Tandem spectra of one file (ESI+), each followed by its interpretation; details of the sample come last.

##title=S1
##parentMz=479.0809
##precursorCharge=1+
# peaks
| 71.0127 | 2 | "C3H3O2+"
| 73.0287 | 5 | "C3H5O2+"
| 85.0281 | 12 | "C4H5O2+"
| 95.0122 | 2 | "C5H3O2+"
| 99.0067 | 1 | "C4H3O3+"
| 101.0235 | 2 |
| 113.0232 | 10 | "C5H5O3+"
| 131.0337 | 4 | "C5H7O4+"
| 137.0224 | 2 | "C7H5O3+"
| 141.0178 | 4 | "C6H5O4+"
| 153.0167 | 2 |
| 159.0282 | 9 | "C6H7O5+"
| 229.0497 | 2 | "C13H9O4+"
| 257.0428 | 2 | "C14H9O5+"
| 285.0403 | 1 |
| 303.0497 | 100 | "C15H11O7+"
| 304.0526 | 13 |
| 305.0565 | 2 |
Assignment: [M+H]+ of Quercetin-3-O-glucuronide (C21H18O13); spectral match. O=C(O)C1OC(Oc2c(-c3ccc(O)c(O)c3)oc3cc(O)cc(O)c3c2=O)C(O)C(O)C1O Stereochemistry is not determined. Belongs to Phenylpropanoids and polyketides / Flavonoids. tR 7.4 min.

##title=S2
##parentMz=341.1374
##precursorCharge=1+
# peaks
| 137.0598 | 100 | "C8H9O2+"
| 175.0765 | 26 |
| 187.0724 | 13 |
| 189.0924 | 12 |
| 191.0845 | 16 | "C15H11+"
| 199.0723 | 10 |
| 202.0760 | 16 |
| 203.0817 | 10 |
| 218.0730 | 11 | "C16H10O+•"
| 219.0801 | 17 | "C16H11O+"
| 231.0786 | 16 |
| 235.0771 | 10 |
| 240.0738 | 14 |
| 255.0692 | 12 |
| 263.1048 | 11 | "C18H15O2+"
| 270.0884 | 11 | "C16H14O4+•"
| 271.0966 | 18 | "C16H15O4+"
| 291.1022 | 20 | "C19H15O3+"
Assignment: The ion is C20H21O5+. (p = 1.00). tR 7.6 min.

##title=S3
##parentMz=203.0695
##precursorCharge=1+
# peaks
| 77.0380 | 6 |
| 89.0390 | 6 | "C7H5+"
| 91.0541 | 5 | "C7H7+"
| 103.0543 | 17 | "C8H7+"
| 104.0602 | 5 |
| 114.0454 | 6 |
| 115.0536 | 25 | "C9H7+"
| 121.0285 | 9 |
| 131.0487 | 47 | "C9H7O+"
| 132.0556 | 16 |
| 135.0433 | 5 |
| 145.0653 | 8 | "C10H9O+"
| 147.0819 | 5 |
| 160.0516 | 29 | "C10H8O2+•"
| 175.0751 | 100 | "C11H11O2+"
| 176.0780 | 17 |
| 188.0459 | 13 | "C11H8O3+•"
| 203.0699 | 41 | "precursor"
Assignment: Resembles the [M+H-H2O]+ spectrum of 3,4-Dimethoxycinnamic acid (COc1ccc(C=CC(=O)O)cc1OC, m/z 191.0703); the precursor differs by +C. That gives C12H11O3+. Treat the relationship as a lead only. tR 7.5 min.

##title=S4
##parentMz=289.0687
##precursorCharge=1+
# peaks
| 65.0290 | 12 |
| 66.0440 | 12 |
| 92.9097 | 17 |
| 93.0320 | 14 |
| 93.9756 | 16 |
| 121.0292 | 20 |
| 123.0442 | 89 | "C7H7O2+"
| 124.0478 | 16 |
| 135.0435 | 100 | "C8H7O2+"
| 135.1154 | 16 |
| 139.0391 | 90 | "C7H7O3+"
| 151.0379 | 41 | "C8H7O3+"
| 152.0413 | 14 |
| 163.0378 | 12 | "C9H7O3+"
| 230.0502 | 12 |
| 243.0696 | 14 |
| 261.0731 | 12 |
| 271.0560 | 15 |
Assignment: The ion is C15H13O6+. (p = 0.99). tR 8.1 min.
Chance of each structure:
- O=C1c2ccc(O)cc2OCC1c1cc(O)c(O)c(O)c1 as [M+H]+ 0.04
- Epigallocatechin, Oc1cc(O)c2c(c1)OC(c1cc(O)c(O)c(O)c1)C(O)C2 as [M+H-H2O]+ 0.04
- O=C1Cc2c(O)cc(O)cc2OC1c1ccc(O)c(O)c1 as [M+H]+ 0.04
- O=C1c2cc(O)cc(O)c2OCC1c1ccc(O)c(O)c1 as [M+H]+ 0.03
- other 0.85

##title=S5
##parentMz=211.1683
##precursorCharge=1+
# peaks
| 55.0542 | 42 | "C4H7+"
| 57.0697 | 18 | "C4H9+"
| 67.0547 | 21 | "C5H7+"
| 69.0334 | 17 | "C4H5O+"
| 69.0695 | 34 | "C5H9+"
| 79.0539 | 15 | "C6H7+"
| 81.0698 | 29 | "C6H9+"
| 83.0492 | 20 | "C5H7O+"
| 91.0540 | 14 | "C7H7+"
| 95.0856 | 34 | "C7H11+"
| 107.0854 | 18 | "C8H11+"
| 109.0643 | 22 | "C7H9O+"
| 109.1011 | 100 | "C8H13+"
| 123.0812 | 17 |
| 135.1168 | 35 | "C10H15+"
| 137.0964 | 19 | "C9H13O+"
| 151.1116 | 12 | "C10H15O+"
| 151.1476 | 13 | "C11H19+"
Assignment: The ion is C13H23O2+. (p = 1.00). tR 8.1 min.

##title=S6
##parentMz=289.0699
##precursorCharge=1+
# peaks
| 68.9974 | 13 | "C3HO2+"
| 79.0542 | 17 | "C6H7+"
| 89.0389 | 15 | "C7H5+"
| 93.0322 | 22 |
| 103.0771 | 11 |
| 105.0344 | 15 |
| 111.0412 | 18 |
| 123.0440 | 51 | "C7H7O2+"
| 124.0480 | 18 |
| 127.0391 | 11 | "C6H7O3+"
| 135.0443 | 62 | "C8H7O2+"
| 139.0383 | 100 | "C7H7O3+"
| 151.0380 | 23 | "C8H7O3+"
| 163.0394 | 15 | "C9H7O3+"
| 164.0419 | 10 |
| 207.0648 | 15 | "C11H11O4+"
| 259.0587 | 26 | "C14H11O5+"
| 260.0652 | 14 |
Assignment: Likely formula C15H12O6 ([M+H]+, ion C15H13O6+). (p = 0.93). tR 7.3 min.
Chance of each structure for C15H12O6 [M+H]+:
- O=C1Cc2c(O)cc(O)cc2OC1c1ccc(O)c(O)c1 0.13
- 2-(3,4-dihydroxyphenyl)-4H-chromene-4,5,7-triol, Oc1cc(O)c2c(c1)OC(c1ccc(O)c(O)c1)=CC2O 0.06
- 4-(5,7-dihydroxy-2H-chromen-3-yl)benzene-1,2,3-triol, Oc1cc(O)c2c(c1)OCC(c1ccc(O)c(O)c1O)=C2 0.03
- other 0.78

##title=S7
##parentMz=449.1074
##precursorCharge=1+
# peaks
| 45.0320 | 6 |
| 55.0195 | 12 |
| 69.0700 | 6 | "C5H9+"
| 85.0268 | 13 |
| 86.0314 | 6 |
| 98.0327 | 9 |
| 99.0440 | 7 | "C5H7O2+"
| 129.0549 | 7 | "C6H9O3+"
| 145.0476 | 10 |
| 149.1305 | 6 |
| 151.0787 | 8 |
| 163.0375 | 6 |
| 165.0172 | 9 | "C8H5O4+"
| 193.0749 | 6 |
| 246.1066 | 6 |
| 287.0551 | 100 | "C15H11O6+"
| 288.0675 | 10 |
| 344.0646 | 6 |
Assignment: The ion is C21H21O11+. Class: Flavonoids. (p = 0.99). tR 7.7 min.

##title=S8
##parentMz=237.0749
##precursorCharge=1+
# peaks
| 65.0367 | 6 |
| 77.0380 | 14 | "C6H5+"
| 81.0328 | 18 | "C5H5O+"
| 89.0382 | 8 | "C7H5+"
| 103.0545 | 5 | "C8H7+"
| 105.0443 | 7 |
| 107.0475 | 8 |
| 108.0748 | 5 |
| 109.0277 | 11 | "C6H5O2+"
| 137.0222 | 20 | "C7H5O3+"
| 137.0392 | 5 |
| 138.0304 | 5 |
| 149.0615 | 6 |
| 163.0380 | 36 | "C9H7O3+"
| 164.0360 | 7 |
| 177.0534 | 100 | "C10H9O3+"
| 178.0581 | 16 |
| 179.0621 | 5 |
Assignment: Likely formula C12H12O5 ([M+H]+, ion C12H13O5+). (p = 0.94). tR 8.7 min.

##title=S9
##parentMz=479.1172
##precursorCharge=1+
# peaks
| 85.0282 | 12 | "C4H5O2+"
| 91.0392 | 4 | "C3H7O3+"
| 97.0272 | 7 | "C5H5O2+"
| 99.0424 | 4 |
| 109.0285 | 3 | "C6H5O2+"
| 127.0397 | 8 |
| 145.0500 | 9 | "C6H9O4+"
| 153.0165 | 3 |
| 229.0471 | 3 |
| 257.0438 | 4 | "C14H9O5+"
| 274.0461 | 6 |
| 285.0403 | 8 | "C15H9O6+"
| 302.0418 | 31 | "C15H10O7+•"
| 303.0484 | 44 | "C15H11O7+"
| 304.0555 | 4 |
| 317.0653 | 100 | "C16H13O7+"
| 318.0668 | 14 |
| 319.0691 | 3 |
Assignment: Tentative: Isorhamnetin-3-O-glucoside (C22H22O12, [M+H]+), COc1cc(-c2oc3cc(O)cc(O)c3c(=O)c2OC2OC(CO)C(O)C(O)C2O)ccc1O, or a close isomer. (Phenylpropanoids and polyketides / Flavonoids). tR 7.9 min.

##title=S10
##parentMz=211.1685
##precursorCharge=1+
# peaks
| 55.0549 | 25 | "C4H7+"
| 67.0554 | 29 |
| 69.0334 | 44 | "C4H5O+"
| 69.0696 | 14 | "C5H9+"
| 81.0702 | 41 | "C6H9+"
| 83.0493 | 17 | "C5H7O+"
| 91.0554 | 14 |
| 95.0846 | 33 | "C7H11+"
| 109.1014 | 100 | "C8H13+"
| 119.0854 | 17 |
| 121.1020 | 19 |
| 123.0807 | 32 | "C8H11O+"
| 133.1016 | 16 | "C10H13+"
| 135.1151 | 19 |
| 137.0951 | 20 | "C9H13O+"
| 151.1115 | 38 | "C10H15O+"
| 151.1482 | 19 | "C11H19+"
| 193.1589 | 19 | "C13H21O+"
Assignment: Likely formula C13H22O2 ([M+H]+, ion C13H23O2+). (p = 0.93). tR 8.1 min.
Chance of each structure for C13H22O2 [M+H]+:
- 1-(4-hydroxy-2,2,6-trimethylcyclohexyl)but-2-en-1-one, CC=CC(=O)C1C(C)CC(O)CC1(C)C 0.07
- 4-(3-hydroxybutyl)-3,5,5-trimethylcyclohex-2-en-1-one, CC1=CC(=O)CC(C)(C)C1CCC(C)O 0.06
- other 0.87

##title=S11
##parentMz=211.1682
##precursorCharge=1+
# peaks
| 55.0540 | 34 | "C4H7+"
| 67.0543 | 25 | "C5H7+"
| 69.0330 | 20 | "C4H5O+"
| 69.0700 | 18 | "C5H9+"
| 81.0697 | 34 | "C6H9+"
| 83.0489 | 15 | "C5H7O+"
| 83.0852 | 10 | "C6H11+"
| 91.0541 | 10 | "C7H7+"
| 95.0851 | 43 | "C7H11+"
| 107.0854 | 14 | "C8H11+"
| 109.0642 | 9 | "C7H9O+"
| 109.1010 | 100 | "C8H13+"
| 119.0852 | 14 |
| 123.0801 | 16 | "C8H11O+"
| 123.1161 | 10 | "C9H15+"
| 135.1161 | 47 | "C10H15+"
| 137.0956 | 9 | "C9H13O+"
| 151.1475 | 15 | "C11H19+"
Assignment: The ion is C13H23O2+. (p = 1.00). tR 8.1 min.

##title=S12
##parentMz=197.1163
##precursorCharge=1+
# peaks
| 77.0381 | 22 | "C6H5+"
| 78.0479 | 17 |
| 85.0638 | 16 | "C5H9O+"
| 91.0534 | 77 | "C7H7+"
| 95.0839 | 12 |
| 103.0537 | 22 | "C8H7+"
| 105.0461 | 30 |
| 107.0851 | 69 | "C8H11+"
| 117.0681 | 22 |
| 121.0638 | 14 | "C8H9O+"
| 133.1003 | 97 | "C10H13+"
| 135.1169 | 45 | "C10H15+"
| 151.0714 | 13 |
| 161.0957 | 27 | "C11H13O+"
| 161.1303 | 15 |
| 179.1066 | 100 | "C11H15O2+"
| 180.1080 | 23 |
| 197.1185 | 13 | "precursor"
Assignment: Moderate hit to Loliolide, CC1(C)CC(O)CC2(C)OC(=O)C=C12; C11H16O3 as [M+H]+. The formula is firmer than the structure. Belongs to Organoheterocyclic compounds / Benzofurans. tR 7.7 min.

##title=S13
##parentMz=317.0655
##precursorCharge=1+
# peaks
| 92.0259 | 19 | "C6H4O+•"
| 108.0209 | 6 | "C6H4O2+•"
| 122.0347 | 5 |
| 152.9177 | 5 |
| 153.0171 | 38 | "C7H5O4+"
| 154.0207 | 7 |
| 201.0537 | 8 | "C12H9O3+"
| 214.0649 | 5 |
| 217.0481 | 11 | "C12H9O4+"
| 219.0284 | 5 | "C11H7O5+"
| 228.0391 | 11 |
| 229.0511 | 8 |
| 231.0257 | 5 |
| 245.0437 | 6 | "C13H9O5+"
| 246.0524 | 7 | "C13H10O5+•"
| 273.0400 | 5 | "C14H9O6+"
| 302.0395 | 12 |
| 317.0650 | 100 | "precursor"
Assignment: The ion is C16H13O7+. (p = 0.98). tR 7.9 min.

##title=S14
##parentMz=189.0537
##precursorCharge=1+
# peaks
| 68.9967 | 29 | "C3HO2+"
| 77.0377 | 29 | "C6H5+"
| 91.0530 | 89 |
| 102.0463 | 35 | "C8H6+•"
| 105.0456 | 42 |
| 107.0479 | 30 |
| 107.0856 | 46 |
| 115.0549 | 92 | "C9H7+"
| 116.0608 | 27 |
| 117.0700 | 55 | "C9H9+"
| 121.0648 | 80 |
| 131.0491 | 29 | "C9H7O+"
| 133.1013 | 72 |
| 145.0640 | 36 | "C10H9O+"
| 147.0433 | 29 | "C9H7O2+"
| 149.0592 | 30 |
| 161.0590 | 53 | "C10H9O2+"
| 176.0457 | 100 | "C10H8O3+•"
Assignment: The ion is C11H9O3+. (p = 0.99). tR 7.4 min.

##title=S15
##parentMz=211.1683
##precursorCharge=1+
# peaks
| 55.0538 | 55 | "C4H7+"
| 67.0547 | 27 | "C5H7+"
| 69.0335 | 32 | "C4H5O+"
| 69.0700 | 21 | "C5H9+"
| 79.0530 | 14 |
| 81.0698 | 38 | "C6H9+"
| 83.0485 | 13 | "C5H7O+"
| 91.0543 | 12 | "C7H7+"
| 95.0855 | 35 | "C7H11+"
| 107.0852 | 16 | "C8H11+"
| 109.0652 | 25 | "C7H9O+"
| 109.1014 | 100 | "C8H13+"
| 119.0848 | 16 |
| 123.0814 | 23 |
| 135.1167 | 44 | "C10H15+"
| 137.0964 | 20 | "C9H13O+"
| 151.1114 | 12 | "C10H15O+"
| 151.1485 | 16 | "C11H19+"
Assignment: The ion is C13H23O2+. (p = 1.00). tR 8.1 min.

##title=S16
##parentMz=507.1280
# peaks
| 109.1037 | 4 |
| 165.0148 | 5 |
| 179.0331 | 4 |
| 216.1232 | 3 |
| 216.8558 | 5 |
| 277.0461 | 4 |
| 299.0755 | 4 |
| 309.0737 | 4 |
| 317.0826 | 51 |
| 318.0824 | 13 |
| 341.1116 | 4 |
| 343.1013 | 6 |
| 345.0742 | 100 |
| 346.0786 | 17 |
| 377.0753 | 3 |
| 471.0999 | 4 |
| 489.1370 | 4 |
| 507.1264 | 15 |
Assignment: No annotation. tR 8.2 min.

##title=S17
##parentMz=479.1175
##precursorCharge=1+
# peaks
| 45.0334 | 4 |
| 69.0341 | 4 | "C4H5O+"
| 73.0271 | 6 |
| 85.0281 | 16 | "C4H5O2+"
| 91.0384 | 3 | "C3H7O3+"
| 97.0255 | 3 |
| 127.0388 | 4 | "C6H7O3+"
| 145.0486 | 12 | "C6H9O4+"
| 153.0180 | 4 | "C7H5O4+"
| 229.0467 | 6 |
| 246.0528 | 6 |
| 274.0478 | 5 |
| 302.0438 | 14 |
| 303.0488 | 47 | "C15H11O7+"
| 304.0500 | 9 |
| 305.0586 | 3 |
| 317.0647 | 100 | "C16H13O7+"
| 318.0667 | 11 |
Assignment: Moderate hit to Isorhamnetin-3-O-glucoside, COc1cc(-c2oc3cc(O)cc(O)c3c(=O)c2OC2OC(CO)C(O)C(O)C2O)ccc1O; C22H22O12 as [M+H]+. The formula is firmer than the structure. (Phenylpropanoids and polyketides / Flavonoids). tR 7.9 min.

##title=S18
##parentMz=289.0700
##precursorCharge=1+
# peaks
| 59.0124 | 11 | "C2H3O2+"
| 65.0399 | 11 |
| 66.0114 | 13 |
| 105.0321 | 11 |
| 111.0470 | 28 |
| 112.0477 | 12 |
| 117.0347 | 14 |
| 123.0431 | 46 | "C7H7O2+"
| 127.0713 | 11 |
| 135.0439 | 100 | "C8H7O2+"
| 135.1149 | 13 |
| 136.0500 | 12 |
| 139.0386 | 52 | "C7H7O3+"
| 151.0394 | 30 | "C8H7O3+"
| 152.0431 | 12 |
| 178.1636 | 12 |
| 215.0711 | 14 |
| 243.0597 | 12 |
Assignment: The ion is C15H13O6+. (p = 0.99). tR 8.3 min.
Chance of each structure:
- Epigallocatechin, Oc1cc(O)c2c(c1)OC(c1cc(O)c(O)c(O)c1)C(O)C2 as [M+H-H2O]+ 0.21
- 3',4',5,7-Tetrahydroxyisoflavanone, O=C1c2c(O)cc(O)cc2OCC1c1ccc(O)c(O)c1 as [M+H]+ 0.09
- O=C1c2cc(O)cc(O)c2OCC1c1ccc(O)c(O)c1 as [M+H]+ 0.08
- Dalbergioidin, O=C1c2c(O)cc(O)cc2OCC1c1ccc(O)cc1O as [M+H]+ 0.04
- other 0.58

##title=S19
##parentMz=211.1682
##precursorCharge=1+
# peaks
| 55.0541 | 24 | "C4H7+"
| 67.0540 | 13 | "C5H7+"
| 69.0338 | 21 | "C4H5O+"
| 79.0549 | 13 | "C6H7+"
| 81.0703 | 23 | "C6H9+"
| 91.0544 | 21 | "C7H7+"
| 93.0713 | 11 |
| 95.0855 | 41 | "C7H11+"
| 109.0643 | 13 | "C7H9O+"
| 109.1004 | 100 | "C8H13+"
| 123.0814 | 21 |
| 133.1000 | 15 | "C10H13+"
| 135.1159 | 38 | "C10H15+"
| 137.0970 | 16 |
| 139.1110 | 11 | "C9H15O+"
| 151.1104 | 16 | "C10H15O+"
| 151.1478 | 14 | "C11H19+"
| 175.1457 | 15 |
Assignment: The ion is C13H23O2+. (p = 1.00). tR 8.1 min.

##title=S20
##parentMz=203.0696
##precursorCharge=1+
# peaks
| 77.0383 | 8 |
| 78.0474 | 6 |
| 91.0538 | 7 | "C7H7+"
| 103.0535 | 13 | "C8H7+"
| 105.0431 | 7 |
| 115.0538 | 24 | "C9H7+"
| 117.0708 | 6 |
| 121.0279 | 12 |
| 131.0491 | 39 | "C9H7O+"
| 132.0563 | 17 | "C9H8O+•"
| 147.0823 | 7 |
| 160.0521 | 20 | "C10H8O2+•"
| 173.0221 | 8 |
| 175.0755 | 100 | "C11H11O2+"
| 176.0771 | 11 |
| 188.0464 | 9 |
| 189.0526 | 10 |
| 203.0685 | 42 | "precursor"
Assignment: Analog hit: 3,4-Dimethoxycinnamic acid | COc1ccc(C=CC(=O)O)cc1OC | [M+H-H2O]+ | delta +12.0000 | +C. That gives C12H11O3+. The link is tentative. tR 7.5 min.

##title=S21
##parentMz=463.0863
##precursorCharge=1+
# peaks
| 73.0300 | 6 |
| 83.0114 | 3 |
| 85.0279 | 6 | "C4H5O2+"
| 95.0492 | 3 |
| 113.0234 | 5 | "C5H5O3+"
| 131.0369 | 4 |
| 132.0353 | 3 |
| 139.0483 | 3 |
| 141.0165 | 9 |
| 153.0173 | 4 | "C7H5O4+"
| 159.0291 | 11 | "C6H7O5+"
| 165.0154 | 3 |
| 178.1004 | 3 |
| 213.0517 | 3 |
| 287.0543 | 100 | "C15H11O6+"
| 288.0637 | 9 |
| 289.0594 | 3 |
| 303.0501 | 49 |
Assignment: Tentative: Kaempferol 3-glucuronide (C21H18O12, [M+H]+), C1(O)C(O)C(Oc2c(-c3ccc(O)cc3)oc3cc(O)cc(O)c3c2=O)OC(C(=O)O)C1O, or a close isomer. Belongs to Phenylpropanoids and polyketides / Flavonoids. tR 8.0 min.

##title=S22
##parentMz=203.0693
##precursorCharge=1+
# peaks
| 77.0385 | 7 | "C6H5+"
| 89.0385 | 13 | "C7H5+"
| 91.0541 | 6 | "C7H7+"
| 92.0248 | 9 |
| 103.0543 | 25 | "C8H7+"
| 115.0544 | 21 | "C9H7+"
| 121.0306 | 6 |
| 131.0490 | 42 | "C9H7O+"
| 132.0564 | 22 | "C9H8O+•"
| 145.0633 | 7 |
| 147.0789 | 6 |
| 155.0603 | 7 |
| 160.0523 | 23 | "C10H8O2+•"
| 171.0455 | 6 |
| 175.0750 | 100 | "C11H11O2+"
| 176.0786 | 6 |
| 188.0455 | 14 | "C11H8O3+•"
| 203.0706 | 47 | "precursor"
Assignment: The ion is C12H11O3+. (p = 1.00). tR 7.5 min.

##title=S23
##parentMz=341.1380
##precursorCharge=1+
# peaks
| 137.0602 | 100 | "C8H9O2+"
| 161.0582 | 12 |
| 175.0738 | 12 |
| 187.0744 | 18 | "C12H11O2+"
| 191.0845 | 27 | "C15H11+"
| 203.0813 | 32 |
| 211.0759 | 15 | "C14H11O2+"
| 217.0859 | 14 | "C13H13O3+"
| 219.0817 | 19 |
| 227.0694 | 36 | "C14H11O3+"
| 231.0781 | 16 |
| 263.1073 | 24 | "C18H15O2+"
| 270.0866 | 26 | "C16H14O4+•"
| 279.1013 | 19 | "C18H15O3+"
| 291.0997 | 17 | "C19H15O3+"
| 292.1047 | 16 |
| 311.1283 | 13 | "C19H19O4+"
| 323.1264 | 26 | "C20H19O4+"
Assignment: The ion is C20H21O5+. (p = 0.97). tR 7.6 min.

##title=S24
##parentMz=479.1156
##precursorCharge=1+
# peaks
| 123.0469 | 26 |
| 145.0478 | 11 |
| 151.0749 | 9 | "C9H11O2+"
| 189.0557 | 10 |
| 205.0482 | 7 | "C11H9O4+"
| 216.0588 | 7 |
| 273.0757 | 8 | "C15H13O5+"
| 294.0596 | 7 |
| 301.0305 | 9 |
| 302.0419 | 82 | "C15H10O7+•"
| 302.1180 | 9 |
| 303.0492 | 100 | "C15H11O7+"
| 304.0476 | 11 |
| 313.0690 | 7 | "C17H13O6+"
| 317.0654 | 94 | "C16H13O7+"
| 318.0677 | 24 |
| 319.0674 | 9 |
| 479.1148 | 8 | "precursor"
Assignment: The ion is C22H23O12+. Class: Flavonoids. (p = 1.00). tR 8.5 min.

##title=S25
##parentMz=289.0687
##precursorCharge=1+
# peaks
| 65.0382 | 16 | "C5H5+"
| 89.0384 | 29 | "C7H5+"
| 103.0534 | 15 | "C8H7+"
| 105.0422 | 11 |
| 121.0266 | 11 |
| 123.0436 | 49 | "C7H7O2+"
| 124.0480 | 21 |
| 127.0418 | 12 |
| 131.0464 | 14 |
| 135.0436 | 100 | "C8H7O2+"
| 136.0478 | 43 |
| 139.0393 | 37 | "C7H7O3+"
| 149.0223 | 13 | "C8H5O3+"
| 151.0380 | 19 | "C8H7O3+"
| 163.0395 | 17 | "C9H7O3+"
| 163.0724 | 11 |
| 201.0579 | 14 |
| 271.0605 | 16 | "C15H11O5+"
Assignment: Likely formula C15H12O6 ([M+H]+, ion C15H13O6+). (p = 0.93). tR 8.3 min.
Chance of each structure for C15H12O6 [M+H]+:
- O=C1Cc2c(O)cc(O)cc2OC1c1ccc(O)c(O)c1 0.13
- 2-(3,4-dihydroxyphenyl)-4H-chromene-4,5,7-triol, Oc1cc(O)c2c(c1)OC(c1ccc(O)c(O)c1)=CC2O 0.06
- 4-(5,7-dihydroxy-2H-chromen-3-yl)benzene-1,2,3-triol, Oc1cc(O)c2c(c1)OCC(c1ccc(O)c(O)c1O)=C2 0.03
- other 0.78

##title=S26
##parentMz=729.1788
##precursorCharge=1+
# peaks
| 123.0434 | 54 | "C7H7O2+"
| 127.0386 | 100 | "C6H7O3+"
| 135.0435 | 17 | "C8H7O2+"
| 139.0383 | 31 | "C7H7O3+"
| 151.0379 | 61 | "C8H7O3+"
| 153.0174 | 39 | "C7H5O4+"
| 163.0399 | 41 |
| 233.0430 | 15 | "C12H9O5+"
| 247.0595 | 56 | "C13H11O5+"
| 271.0590 | 26 | "C15H11O5+"
| 275.0542 | 24 | "C14H11O6+"
| 283.0583 | 16 | "C16H11O5+"
| 287.0551 | 50 | "C15H11O6+"
| 289.0711 | 29 | "C15H13O6+"
| 301.0677 | 18 |
| 409.0921 | 36 | "C22H17O8+"
| 441.1153 | 14 | "C23H21O9+"
| 729.1863 | 14 | "precursor"
Assignment: Likely formula C38H32O15 ([M+H]+, ion C38H33O15+). Class: Flavonoids. (p = 0.97). tR 7.6 min.

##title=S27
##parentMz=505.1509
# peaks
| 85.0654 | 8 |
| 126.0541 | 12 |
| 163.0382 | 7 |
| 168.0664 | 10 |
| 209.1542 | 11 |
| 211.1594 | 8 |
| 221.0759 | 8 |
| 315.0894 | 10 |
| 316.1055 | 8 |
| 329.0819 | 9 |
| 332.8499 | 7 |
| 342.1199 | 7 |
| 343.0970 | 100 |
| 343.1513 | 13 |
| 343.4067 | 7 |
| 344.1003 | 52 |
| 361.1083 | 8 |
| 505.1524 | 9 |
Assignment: Unassigned. tR 7.5 min.

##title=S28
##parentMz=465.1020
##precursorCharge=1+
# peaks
| 85.0280 | 26 | "C4H5O2+"
| 91.0393 | 6 | "C3H7O3+"
| 97.0295 | 7 |
| 128.0422 | 5 |
| 131.0464 | 4 |
| 134.9761 | 5 |
| 135.1148 | 4 |
| 137.0229 | 5 | "C7H5O3+"
| 139.0371 | 6 |
| 145.0491 | 15 | "C6H9O4+"
| 153.0187 | 6 | "C7H5O4+"
| 153.0513 | 5 |
| 184.0531 | 5 |
| 230.0534 | 5 |
| 247.0627 | 4 |
| 257.0424 | 11 |
| 302.1920 | 6 |
| 303.0508 | 100 | "C15H11O7+"
Assignment: The ion is C21H21O12+. Class: Flavonoids. (p = 1.00). tR 7.3 min.

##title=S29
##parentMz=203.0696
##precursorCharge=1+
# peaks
| 77.0380 | 5 |
| 78.0465 | 6 |
| 89.0379 | 7 | "C7H5+"
| 91.0543 | 5 | "C7H7+"
| 103.0537 | 16 | "C8H7+"
| 115.0541 | 19 | "C9H7+"
| 121.0284 | 10 |
| 131.0486 | 30 | "C9H7O+"
| 132.0558 | 12 | "C9H8O+•"
| 145.0649 | 7 | "C10H9O+"
| 147.0798 | 6 | "C10H11O+"
| 155.0594 | 5 |
| 160.0516 | 27 | "C10H8O2+•"
| 173.0237 | 5 |
| 175.0752 | 100 | "C11H11O2+"
| 176.0791 | 7 |
| 188.0468 | 10 | "C11H8O3+•"
| 203.0701 | 43 | "precursor"
Assignment: Level 3: related to the [M+H-H2O]+ ion of 3,4-Dimethoxycinnamic acid, COc1ccc(C=CC(=O)O)cc1OC, with +C (+12.0000 Da). That gives C12H11O3+. The formula is firmer than the structure. tR 7.5 min.

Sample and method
Sample origin: Nepenthes x ventrata
Instrument: Bruker Daltonics maXis series
Study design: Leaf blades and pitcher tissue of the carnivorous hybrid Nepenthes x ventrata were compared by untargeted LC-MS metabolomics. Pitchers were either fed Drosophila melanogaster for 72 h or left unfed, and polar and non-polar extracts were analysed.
Sample metadata: method: concentrated injection, positive mode; time: 72 h; treatment: untreated (no prey); material: leaf blade; extract: polar (methanol buffer)
Data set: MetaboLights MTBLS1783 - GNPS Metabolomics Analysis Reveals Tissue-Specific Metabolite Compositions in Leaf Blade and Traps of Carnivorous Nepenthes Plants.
